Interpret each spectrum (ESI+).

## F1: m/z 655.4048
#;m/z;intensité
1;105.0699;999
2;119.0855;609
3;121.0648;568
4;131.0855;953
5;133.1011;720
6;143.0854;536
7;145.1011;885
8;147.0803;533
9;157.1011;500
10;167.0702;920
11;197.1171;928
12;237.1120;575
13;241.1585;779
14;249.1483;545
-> [M+H]+ of C35H58O11: Filipin III, CCCCCC(O)C1C(=O)OC(C)C(O)C=CC=CC=CC=CC=C(C)C(O)CC(O)CC(O)CC(O)CC(O)CC(O)CC1O, or an isomer much like it. (p = 0.93). Observed at 5.1 min.
Peak formulas, by exact mass: 249.1483 C15H21O3+; 241.1585 C17H21O+; 237.1120 C13H17O4+; 197.1171 C11H17O3+; 167.0702 C9H11O3+; 157.1011 C12H13+; 147.0803 C10H11O+; 145.1011 C11H13+; 143.0854 C11H11+; 133.1011 C10H13+; 131.0855 C10H11+; 121.0648 C8H9O+; 119.0855 C9H11+; 105.0699 C8H9+
Ranked candidates for C35H58O11 [M+H]+: Filipin III, CCCCCC(O)C1C(=O)OC(C)C(O)C=CC=CC=CC=CC=C(C)C(O)CC(O)CC(O)CC(O)CC(O)CC(O)CC1O, p=0.11; none of these, p=0.89

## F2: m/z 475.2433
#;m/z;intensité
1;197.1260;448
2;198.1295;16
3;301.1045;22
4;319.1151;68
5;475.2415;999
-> No annotation. Observed at 5.2 min.

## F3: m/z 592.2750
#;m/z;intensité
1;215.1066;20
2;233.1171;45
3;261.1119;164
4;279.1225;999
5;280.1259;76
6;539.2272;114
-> C30H42NO11+; most likely C30H38O11 as [M+NH4]+. No structure assigned. (p = 0.96). Observed at 5.5 min.
Peak formulas, by exact mass: 539.2272 C30H35O9+ (2 H2O + NH3 lost); 279.1225 C15H19O5+; 261.1119 C15H17O4+; 233.1171 C14H17O3+

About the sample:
Organism or sample type: Streptomyces sp.
Mass spectrometer: Q Exactive
Method: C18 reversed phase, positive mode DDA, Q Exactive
Medium: ISP-2 agar
Time: 14 days
Extract: methanol
Material: culture extract
Project: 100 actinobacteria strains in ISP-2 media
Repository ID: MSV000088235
